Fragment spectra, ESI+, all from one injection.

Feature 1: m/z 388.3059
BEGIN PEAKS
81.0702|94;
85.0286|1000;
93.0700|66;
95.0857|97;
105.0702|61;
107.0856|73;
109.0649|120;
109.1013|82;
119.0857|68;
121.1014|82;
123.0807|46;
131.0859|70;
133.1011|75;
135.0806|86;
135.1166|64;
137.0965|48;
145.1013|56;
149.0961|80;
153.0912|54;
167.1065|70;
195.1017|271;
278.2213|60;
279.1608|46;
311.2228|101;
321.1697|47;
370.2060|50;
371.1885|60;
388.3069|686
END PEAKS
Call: [M+H]+ of CAR 14:0;O, C21H41NO5 (rule-based lipid annotation). Retention time: 7.8 min.
Peaks: 388.3069: C21H42NO5+ precursor; 311.2228: C18H31O4+; 195.1017: C11H15O3+; 167.1065: C10H15O2+; 153.0912: C9H13O2+; 149.0961: C10H13O+; 145.1013: C11H13+; 137.0965: C9H13O+; 135.1166: C10H15+; 135.0806: C9H11O+; 133.1011: C10H13+; 131.0859: C10H11+; 123.0807: C8H11O+; 121.1014: C9H13+; 119.0857: C9H11+; 109.1013: C8H13+; 109.0649: C7H9O+; 107.0856: C8H11+; 105.0702: C8H9+; 95.0857: C7H11+; 93.0700: C7H9+; 85.0286: C4H5O2+; 81.0702: C6H9+

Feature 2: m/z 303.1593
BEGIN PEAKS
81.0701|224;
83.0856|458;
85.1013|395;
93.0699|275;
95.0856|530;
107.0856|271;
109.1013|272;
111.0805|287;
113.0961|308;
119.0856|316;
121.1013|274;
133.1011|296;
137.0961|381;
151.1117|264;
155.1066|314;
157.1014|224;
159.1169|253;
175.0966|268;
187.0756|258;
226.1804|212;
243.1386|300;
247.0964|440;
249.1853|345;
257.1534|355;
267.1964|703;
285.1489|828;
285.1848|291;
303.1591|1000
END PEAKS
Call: The ion is C18H23O4+. Confidence 0.98. Retention time: 7.7 min.
Peaks: 303.1591: C18H23O4+ precursor; 285.1489: C18H21O3+; 257.1534: C17H21O2+; 247.0964: C14H15O4+; 243.1386: C16H19O2+; 187.0756: C12H11O2+; 175.0966: C8H15O4+; 159.1169: C12H15+; 157.1014: C12H13+; 155.1066: C9H15O2+; 151.1117: C10H15O+; 137.0961: C9H13O+; 133.1011: C10H13+; 121.1013: C9H13+; 119.0856: C9H11+; 113.0961: C7H13O+; 111.0805: C7H11O+; 109.1013: C8H13+; 107.0856: C8H11+; 95.0856: C7H11+; 93.0699: C7H9+; 85.1013: C6H13+; 83.0856: C6H11+; 81.0701: C6H9+

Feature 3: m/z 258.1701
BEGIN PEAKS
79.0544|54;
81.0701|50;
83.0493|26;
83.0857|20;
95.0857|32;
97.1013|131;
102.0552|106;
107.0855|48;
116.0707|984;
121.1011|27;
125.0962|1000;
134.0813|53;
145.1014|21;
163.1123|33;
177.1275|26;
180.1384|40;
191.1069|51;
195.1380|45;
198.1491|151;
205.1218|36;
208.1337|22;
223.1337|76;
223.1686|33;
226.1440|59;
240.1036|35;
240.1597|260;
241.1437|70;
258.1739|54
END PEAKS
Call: The ion is C13H24NO4+. Likely class: Carboxylic acids and derivatives. Confidence 0.99. Retention time: 7.7 min.
Peaks: 241.1437: C13H21O4+; 240.1597: C13H22NO3+; 226.1440: C12H20NO3+; 223.1337: C13H19O3+; 198.1491: C11H20NO2+; 195.1380: C12H19O2+; 191.1069: C12H15O2+; 134.0813: C5H12NO3+; 125.0962: C8H13O+; 116.0707: C5H10NO2+; 107.0855: C8H11+; 102.0552: C4H8NO2+; 97.1013: C7H13+; 81.0701: C6H9+; 79.0544: C6H7+

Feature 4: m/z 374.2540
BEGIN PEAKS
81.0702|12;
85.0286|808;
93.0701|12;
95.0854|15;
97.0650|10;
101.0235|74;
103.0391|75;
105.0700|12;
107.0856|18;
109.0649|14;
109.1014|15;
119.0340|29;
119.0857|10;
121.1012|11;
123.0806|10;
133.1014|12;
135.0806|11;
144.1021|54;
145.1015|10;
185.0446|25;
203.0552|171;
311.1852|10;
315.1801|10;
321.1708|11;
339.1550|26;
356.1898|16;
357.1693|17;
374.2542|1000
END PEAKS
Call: acylcarnitine; CAR 12:1;O2; C19H35NO6; [M+H]+. Retention time: 7.7 min.
Peaks: 374.2542: C19H36NO6+ precursor; 203.0552: C8H11O6+; 144.1021: C7H14NO2+; 103.0391: C4H7O3+; 101.0235: C4H5O3+; 85.0286: C4H5O2+

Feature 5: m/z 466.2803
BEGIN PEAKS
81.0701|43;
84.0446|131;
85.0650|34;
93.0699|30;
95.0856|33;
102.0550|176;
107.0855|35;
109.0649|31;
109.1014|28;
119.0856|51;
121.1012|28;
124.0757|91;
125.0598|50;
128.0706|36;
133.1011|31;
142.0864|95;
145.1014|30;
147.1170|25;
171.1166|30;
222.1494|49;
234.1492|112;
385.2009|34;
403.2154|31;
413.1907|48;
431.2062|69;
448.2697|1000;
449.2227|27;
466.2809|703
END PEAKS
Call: The ion is C25H40NO7+. Confidence 1.00. Retention time: 7.7 min.
Peaks: 466.2809: C25H40NO7+ precursor; 448.2697: C25H38NO6+; 234.1492: C14H20NO2+; 222.1494: C13H20NO2+; 142.0864: C7H12NO2+; 125.0598: C7H9O2+; 124.0757: C7H10NO+; 119.0856: C9H11+; 102.0550: C4H8NO2+; 84.0446: C4H6NO+; 81.0701: C6H9+

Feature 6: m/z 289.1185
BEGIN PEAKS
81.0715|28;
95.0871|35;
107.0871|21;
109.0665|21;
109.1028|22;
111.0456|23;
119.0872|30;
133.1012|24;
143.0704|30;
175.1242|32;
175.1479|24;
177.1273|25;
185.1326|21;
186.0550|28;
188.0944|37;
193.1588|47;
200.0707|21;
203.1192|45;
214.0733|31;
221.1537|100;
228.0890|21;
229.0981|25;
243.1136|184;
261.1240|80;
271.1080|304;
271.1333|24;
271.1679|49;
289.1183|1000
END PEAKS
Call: Ion C15H17N2O4+, likely [M+H]+ of C15H16N2O4; structure open. Confidence 0.92. Retention time: 7.7 min.
Peaks: 289.1183: C15H17N2O4+ precursor; 271.1080: C15H15N2O3+; 261.1240: C14H17N2O3+; 243.1136: C14H15N2O2+; 229.0981: C13H13N2O2+; 214.0733: C12H10N2O2+•; 200.0707: C12H10NO2+; 188.0944: C11H12N2O+•; 186.0550: C11H8NO2+; 185.1326: C14H17+; 177.1273: C12H17O+; 143.0704: C7H11O3+; 133.1012: C10H13+

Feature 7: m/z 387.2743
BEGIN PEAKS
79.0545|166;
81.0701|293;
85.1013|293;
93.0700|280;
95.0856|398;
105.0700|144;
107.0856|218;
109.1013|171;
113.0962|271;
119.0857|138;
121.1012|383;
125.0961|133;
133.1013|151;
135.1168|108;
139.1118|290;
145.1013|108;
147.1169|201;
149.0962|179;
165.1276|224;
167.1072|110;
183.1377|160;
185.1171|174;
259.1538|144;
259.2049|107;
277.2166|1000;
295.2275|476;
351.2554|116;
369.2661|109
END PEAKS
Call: The ion is C21H39O6+. Confidence 0.97. Retention time: 7.8 min.
Peaks: 295.2275: C18H31O3+; 277.2166: C18H29O2+; 259.2049: C18H27O+; 259.1538: C13H23O5+; 185.1171: C10H17O3+; 183.1377: C11H19O2+; 167.1072: C10H15O2+; 165.1276: C11H17O+; 149.0962: C10H13O+; 147.1169: C11H15+; 145.1013: C11H13+; 139.1118: C9H15O+; 135.1168: C10H15+; 133.1013: C10H13+; 125.0961: C8H13O+; 121.1012: C9H13+; 119.0857: C9H11+; 113.0962: C7H13O+; 109.1013: C8H13+; 107.0856: C8H11+; 105.0700: C8H9+; 95.0856: C7H11+; 93.0700: C7H9+; 85.1013: C6H13+; 81.0701: C6H9+; 79.0545: C6H7+

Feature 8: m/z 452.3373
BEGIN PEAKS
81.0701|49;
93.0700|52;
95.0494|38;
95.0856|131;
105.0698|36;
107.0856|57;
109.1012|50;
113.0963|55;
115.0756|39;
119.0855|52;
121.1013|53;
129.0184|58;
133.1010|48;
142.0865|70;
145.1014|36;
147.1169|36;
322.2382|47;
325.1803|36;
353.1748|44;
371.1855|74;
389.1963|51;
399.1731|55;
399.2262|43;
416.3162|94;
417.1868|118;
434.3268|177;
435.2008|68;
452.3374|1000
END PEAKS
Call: The ion is C26H46NO5+. Confidence 0.98. Retention time: 7.6 min.
Peaks: 452.3374: C26H46NO5+ precursor; 434.3268: C26H44NO4+; 416.3162: C26H42NO3+; 322.2382: C19H32NO3+; 147.1169: C11H15+; 145.1014: C11H13+; 142.0865: C7H12NO2+; 133.1010: C10H13+; 129.0184: C5H5O4+; 121.1013: C9H13+; 119.0855: C9H11+; 115.0756: C6H11O2+; 113.0963: C7H13O+; 109.1012: C8H13+; 107.0856: C8H11+; 105.0698: C8H9+; 95.0856: C7H11+; 95.0494: C6H7O+; 93.0700: C7H9+; 81.0701: C6H9+

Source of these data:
Source given for the study: environmental samples
Mass spectrometer: Q Exactive
Study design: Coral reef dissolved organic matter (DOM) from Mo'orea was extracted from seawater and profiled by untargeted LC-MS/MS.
Material: seawater DOM (PPL extract)
Setting: coral reef, Mo'orea
Method: Q Exactive LC-MS/MS, PPL extract
Study: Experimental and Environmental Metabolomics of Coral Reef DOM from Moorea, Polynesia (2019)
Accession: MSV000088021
